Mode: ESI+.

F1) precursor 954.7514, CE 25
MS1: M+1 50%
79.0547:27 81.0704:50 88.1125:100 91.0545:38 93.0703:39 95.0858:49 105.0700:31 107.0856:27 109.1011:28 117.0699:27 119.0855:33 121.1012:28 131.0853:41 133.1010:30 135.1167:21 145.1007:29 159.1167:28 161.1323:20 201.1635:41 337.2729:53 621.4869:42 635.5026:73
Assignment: Composition C62H100NO6+; not identified further. (p = 0.99). Elutes at 893 s.
Peak assignments: m/z 79.0547 C6H7+ | m/z 81.0704 C6H9+ | m/z 91.0545 C7H7+ | m/z 93.0703 C7H9+ | m/z 95.0858 C7H11+ | m/z 105.0700 C8H9+ | m/z 107.0856 C8H11+ | m/z 109.1011 C8H13+ | m/z 117.0699 C9H9+ | m/z 119.0855 C9H11+ | m/z 121.1012 C9H13+ | m/z 131.0853 C10H11+ | m/z 133.1010 C10H13+ | m/z 135.1167 C10H15+ | m/z 145.1007 C11H13+ | m/z 159.1167 C12H15+ | m/z 161.1323 C12H17+ | m/z 201.1635 C15H21+ | m/z 337.2729 C21H37O3+ | m/z 621.4869 C41H65O4+ | m/z 635.5026 C42H67O4+

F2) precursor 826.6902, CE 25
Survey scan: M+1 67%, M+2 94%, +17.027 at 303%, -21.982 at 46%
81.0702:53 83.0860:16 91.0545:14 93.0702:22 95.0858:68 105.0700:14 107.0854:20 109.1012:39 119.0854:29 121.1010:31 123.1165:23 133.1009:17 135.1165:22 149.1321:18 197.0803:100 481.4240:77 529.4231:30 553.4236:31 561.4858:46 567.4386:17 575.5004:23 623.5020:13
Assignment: Lipid: TG 49:6 (C52H88O6, [M+NH4]+). Elutes at 894 s.
Peak assignments: m/z 81.0702 C6H9+ | m/z 83.0860 C6H11+ | m/z 91.0545 C7H7+ | m/z 93.0702 C7H9+ | m/z 95.0858 C7H11+ | m/z 105.0700 C8H9+ | m/z 107.0854 C8H11+ | m/z 109.1012 C8H13+ | m/z 119.0854 C9H11+ | m/z 121.1010 C9H13+ | m/z 123.1165 C9H15+ | m/z 133.1009 C10H13+ | m/z 135.1165 C10H15+ | m/z 149.1321 C11H17+ | m/z 197.0803 C10H13O4+ | m/z 623.5020 C41H67O4+

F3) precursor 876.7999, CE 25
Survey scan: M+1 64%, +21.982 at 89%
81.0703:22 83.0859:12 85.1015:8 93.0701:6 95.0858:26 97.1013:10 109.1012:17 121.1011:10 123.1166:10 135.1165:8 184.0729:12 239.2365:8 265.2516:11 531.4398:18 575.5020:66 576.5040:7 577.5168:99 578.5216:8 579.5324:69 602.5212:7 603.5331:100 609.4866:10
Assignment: [M+NH4]+ of TG 52:2, C55H102O6 (rule-based lipid annotation). Sum composition; the individual chains are not resolved. Elutes at 894 s.
Peak assignments: m/z 81.0703 C6H9+ | m/z 83.0859 C6H11+ | m/z 85.1015 C6H13+ | m/z 93.0701 C7H9+ | m/z 95.0858 C7H11+ | m/z 97.1013 C7H13+ | m/z 109.1012 C8H13+ | m/z 121.1011 C9H13+ | m/z 123.1166 C9H15+ | m/z 135.1165 C10H15+ | m/z 239.2365 C16H31O+

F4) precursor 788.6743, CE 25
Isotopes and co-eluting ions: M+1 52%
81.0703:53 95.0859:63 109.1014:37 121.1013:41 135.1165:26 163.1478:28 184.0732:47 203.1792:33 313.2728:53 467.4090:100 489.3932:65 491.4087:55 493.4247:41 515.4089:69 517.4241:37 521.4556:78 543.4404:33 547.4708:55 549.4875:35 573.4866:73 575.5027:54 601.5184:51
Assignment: Level 3: TG 46:4 | C49H86O6 | [M+NH4]+. Elutes at 895 s.
Peak assignments: m/z 81.0703 C6H9+ | m/z 95.0859 C7H11+ | m/z 109.1014 C8H13+ | m/z 121.1013 C9H13+ | m/z 135.1165 C10H15+ | m/z 163.1478 C12H19+ | m/z 203.1792 C15H23+ | m/z 467.4090 C29H55O4+ | m/z 489.3932 C31H53O4+ | m/z 491.4087 C31H55O4+ | m/z 493.4247 C31H57O4+ | m/z 515.4089 C33H55O4+ | m/z 517.4241 C33H57O4+ | m/z 521.4556 C33H61O4+ | m/z 543.4404 C35H59O4+ | m/z 547.4708 C35H63O4+ | m/z 549.4875 C35H65O4+ | m/z 573.4866 C37H65O4+ | m/z 575.5027 C37H67O4+ | m/z 601.5184 C39H69O4+

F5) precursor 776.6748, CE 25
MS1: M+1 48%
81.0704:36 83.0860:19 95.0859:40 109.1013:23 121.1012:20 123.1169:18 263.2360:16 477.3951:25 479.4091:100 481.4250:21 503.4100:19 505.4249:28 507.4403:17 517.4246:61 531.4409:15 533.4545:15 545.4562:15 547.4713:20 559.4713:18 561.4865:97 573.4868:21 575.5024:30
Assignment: [M+NH4]+ of TG 45:3, C48H86O6 (rule-based lipid annotation). Sum composition; the individual chains are not resolved. Elutes at 895 s.
Peak assignments: m/z 81.0704 C6H9+ | m/z 83.0860 C6H11+ | m/z 95.0859 C7H11+ | m/z 109.1013 C8H13+ | m/z 121.1012 C9H13+ | m/z 123.1169 C9H15+ | m/z 477.3951 C30H53O4+ | m/z 479.4091 C30H55O4+ | m/z 481.4250 C30H57O4+ | m/z 503.4100 C32H55O4+ | m/z 505.4249 C32H57O4+ | m/z 507.4403 C32H59O4+ | m/z 517.4246 C33H57O4+ | m/z 531.4409 C34H59O4+ | m/z 545.4562 C35H61O4+ | m/z 547.4713 C35H63O4+ | m/z 559.4713 C36H63O4+ | m/z 561.4865 C36H65O4+ | m/z 573.4868 C37H65O4+ | m/z 575.5024 C37H67O4+

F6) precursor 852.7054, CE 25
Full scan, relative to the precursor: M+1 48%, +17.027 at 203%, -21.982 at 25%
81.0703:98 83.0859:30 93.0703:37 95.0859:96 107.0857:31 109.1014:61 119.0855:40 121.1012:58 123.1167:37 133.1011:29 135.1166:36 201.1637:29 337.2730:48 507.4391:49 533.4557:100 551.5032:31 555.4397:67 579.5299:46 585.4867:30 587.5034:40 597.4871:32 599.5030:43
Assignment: [M+NH4]+ of TG 51:7, C54H90O6 (rule-based lipid annotation). Sum composition; the individual chains are not resolved. Elutes at 894 s.
Peak assignments: m/z 81.0703 C6H9+ | m/z 83.0859 C6H11+ | m/z 93.0703 C7H9+ | m/z 95.0859 C7H11+ | m/z 107.0857 C8H11+ | m/z 109.1014 C8H13+ | m/z 119.0855 C9H11+ | m/z 121.1012 C9H13+ | m/z 123.1167 C9H15+ | m/z 133.1011 C10H13+ | m/z 135.1166 C10H15+ | m/z 201.1637 C15H21+ | m/z 337.2730 C21H37O3+ | m/z 533.4557 C34H61O4+ | m/z 551.5032 C35H67O4+ | m/z 555.4397 C36H59O4+ | m/z 585.4867 C38H65O4+ | m/z 587.5034 C38H67O4+ | m/z 597.4871 C39H65O4+ | m/z 599.5030 C39H67O4+

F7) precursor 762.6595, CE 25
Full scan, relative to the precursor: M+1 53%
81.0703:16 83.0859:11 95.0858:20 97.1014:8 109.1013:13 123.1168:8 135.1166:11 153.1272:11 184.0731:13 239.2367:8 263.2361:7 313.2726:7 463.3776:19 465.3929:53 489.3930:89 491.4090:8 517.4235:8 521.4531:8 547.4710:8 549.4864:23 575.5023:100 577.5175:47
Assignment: [M+NH4]+ of TG 44:3, C47H84O6 (rule-based lipid annotation). Sum composition; the individual chains are not resolved. Elutes at 893 s.
Peak assignments: m/z 81.0703 C6H9+ | m/z 83.0859 C6H11+ | m/z 95.0858 C7H11+ | m/z 97.1014 C7H13+ | m/z 109.1013 C8H13+ | m/z 123.1168 C9H15+ | m/z 135.1166 C10H15+ | m/z 153.1272 C10H17O+ | m/z 239.2367 C16H31O+ | m/z 463.3776 C29H51O4+ | m/z 465.3929 C29H53O4+ | m/z 489.3930 C31H53O4+ | m/z 491.4090 C31H55O4+ | m/z 547.4710 C35H63O4+ | m/z 575.5023 C37H67O4+

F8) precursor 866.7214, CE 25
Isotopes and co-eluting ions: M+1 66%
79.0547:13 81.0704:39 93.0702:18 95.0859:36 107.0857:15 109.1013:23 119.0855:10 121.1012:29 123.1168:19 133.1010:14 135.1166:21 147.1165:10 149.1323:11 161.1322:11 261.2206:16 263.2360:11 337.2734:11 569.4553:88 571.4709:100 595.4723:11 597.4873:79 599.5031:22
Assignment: Lipid: TG 52:7 (C55H92O6, [M+NH4]+). Elutes at 896 s.
Peak assignments: m/z 79.0547 C6H7+ | m/z 81.0704 C6H9+ | m/z 93.0702 C7H9+ | m/z 95.0859 C7H11+ | m/z 107.0857 C8H11+ | m/z 109.1013 C8H13+ | m/z 119.0855 C9H11+ | m/z 121.1012 C9H13+ | m/z 123.1168 C9H15+ | m/z 133.1010 C10H13+ | m/z 135.1166 C10H15+ | m/z 147.1165 C11H15+ | m/z 149.1323 C11H17+ | m/z 161.1322 C12H17+ | m/z 337.2734 C21H37O3+ | m/z 569.4553 C37H61O4+ | m/z 571.4709 C37H63O4+ | m/z 595.4723 C39H63O4+ | m/z 597.4873 C39H65O4+ | m/z 599.5031 C39H67O4+

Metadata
Acquired on: Thermo Q Exactive Plus Orbitrap
Method: positive mode, reversed phase C18
Run type: pooled QC
Sample: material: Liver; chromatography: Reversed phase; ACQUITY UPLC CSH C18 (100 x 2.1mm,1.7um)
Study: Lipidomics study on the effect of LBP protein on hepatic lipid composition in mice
